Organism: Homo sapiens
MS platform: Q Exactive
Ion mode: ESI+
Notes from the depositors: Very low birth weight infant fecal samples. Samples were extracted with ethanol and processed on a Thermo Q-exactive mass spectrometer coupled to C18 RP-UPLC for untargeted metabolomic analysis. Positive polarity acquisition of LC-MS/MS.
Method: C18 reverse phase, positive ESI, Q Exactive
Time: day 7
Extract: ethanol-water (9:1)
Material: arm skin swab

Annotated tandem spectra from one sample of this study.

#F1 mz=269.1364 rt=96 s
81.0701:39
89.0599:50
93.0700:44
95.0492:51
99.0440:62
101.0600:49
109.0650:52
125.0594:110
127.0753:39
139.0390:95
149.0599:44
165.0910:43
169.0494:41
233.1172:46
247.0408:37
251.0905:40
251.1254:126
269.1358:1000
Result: The ion is C12H22NaO5+. This ion alone may not settle the call. Estimated probability 0.98.
Peaks:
  81.0701 C6H9+
  89.0599 C4H9O2+
  93.0700 C7H9+
  95.0492 C6H7O+
  99.0440 C5H7O2+
  101.0600 C5H9O2+
  109.0650 C7H9O+
  125.0594 C7H9O2+
  127.0753 C7H11O2+
  139.0390 C7H7O3+
  149.0599 C9H9O2+
  165.0910 C10H13O2+
  251.1254 C12H20NaO4+ (loss of H2O)
  269.1358 precursor

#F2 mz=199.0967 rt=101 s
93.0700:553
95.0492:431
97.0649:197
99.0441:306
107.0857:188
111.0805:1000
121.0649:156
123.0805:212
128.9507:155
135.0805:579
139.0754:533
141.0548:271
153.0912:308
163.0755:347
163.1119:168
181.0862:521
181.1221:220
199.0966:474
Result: The ion is C10H15O4+. Estimated probability 0.99.
Peaks:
  93.0700 C7H9+
  95.0492 C6H7O+
  97.0649 C6H9O+
  99.0441 C5H7O2+
  107.0857 C8H11+ (loss of C2H4O4)
  111.0805 C7H11O+ (loss of C3H4O3)
  121.0649 C8H9O+ (loss of C2H6O3)
  135.0805 C9H11O+ (loss of CH2O2 + H2O)
  139.0754 C8H11O2+ (loss of C2H4O2)
  141.0548 C7H9O3+ (loss of C3H6O)
  153.0912 C9H13O2+ (loss of CH2O2)
  163.0755 C10H11O2+ (loss of 2 H2O)
  181.0862 C10H13O3+ (loss of H2O)
  199.0966 precursor

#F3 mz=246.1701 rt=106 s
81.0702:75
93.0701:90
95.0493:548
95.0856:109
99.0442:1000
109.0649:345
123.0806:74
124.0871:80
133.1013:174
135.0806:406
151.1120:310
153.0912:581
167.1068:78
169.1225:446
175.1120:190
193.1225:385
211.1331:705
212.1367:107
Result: The ion is C12H24NO4+. Estimated probability 1.00.
Peaks:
  81.0702 C6H9+
  93.0701 C7H9+
  95.0493 C6H7O+
  95.0856 C7H11+
  99.0442 C5H7O2+
  109.0649 C7H9O+
  133.1013 C10H13+
  135.0806 C9H11O+
  151.1120 C10H15O+ (loss of C2H9NO3)
  153.0912 C9H13O2+ (loss of C3H11NO2)
  167.1068 C10H15O2+ (loss of C2H9NO2)
  169.1225 C10H17O2+ (loss of C2H7NO2)
  175.1120 C12H15O+ (loss of H9NO3)
  193.1225 C12H17O2+ (loss of 2 H2O + NH3)
  211.1331 C12H19O3+ (loss of H2O + NH3)

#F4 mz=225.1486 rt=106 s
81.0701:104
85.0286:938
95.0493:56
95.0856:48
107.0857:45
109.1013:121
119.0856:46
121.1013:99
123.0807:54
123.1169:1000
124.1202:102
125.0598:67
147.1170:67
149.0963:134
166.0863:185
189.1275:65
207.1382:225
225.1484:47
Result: The ion is C13H21O3+. Estimated probability 1.00.
Peaks:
  81.0701 C6H9+
  85.0286 C4H5O2+
  95.0493 C6H7O+
  95.0856 C7H11+
  107.0857 C8H11+
  109.1013 C8H13+
  119.0856 C9H11+
  121.1013 C9H13+
  123.1169 C9H15+
  125.0598 C7H9O2+
  147.1170 C11H15+ (loss of C2H6O3)
  149.0963 C10H13O+ (loss of C3H8O2)
  189.1275 C13H17O+ (loss of 2 H2O)
  207.1382 C13H19O2+ (loss of H2O)
  225.1484 precursor

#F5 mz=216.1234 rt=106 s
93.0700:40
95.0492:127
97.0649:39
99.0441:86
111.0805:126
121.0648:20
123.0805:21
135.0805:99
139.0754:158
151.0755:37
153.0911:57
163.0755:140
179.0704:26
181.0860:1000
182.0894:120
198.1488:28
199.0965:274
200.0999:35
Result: Likely formula C10H14O4 ([M+NH4]+, ion C10H18NO4+). Estimated probability 0.98.
Structure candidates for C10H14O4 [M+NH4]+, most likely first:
  1-(2-methyl-5-oxooxolan-2-yl)pentane-1,4-dione, CC(=O)CCC(=O)C1(C)CCC(=O)O1 (15%)
  5-methyl-5-[(5-oxooxolan-2-yl)methyl]oxolan-2-one, CC1(CC2CCC(=O)O2)CCC(=O)O1 (3%)
  not listed (82%)
Peaks:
  93.0700 C7H9+
  95.0492 C6H7O+
  99.0441 C5H7O2+
  111.0805 C7H11O+
  135.0805 C9H11O+ (loss of CH7NO3)
  139.0754 C8H11O2+ (loss of C2H7NO2)
  153.0911 C9H13O2+ (loss of CH5NO2)
  163.0755 C10H11O2+ (loss of 2 H2O + NH3)
  181.0860 C10H13O3+ (loss of H2O + NH3)
  199.0965 C10H15O4+ (loss of NH3)
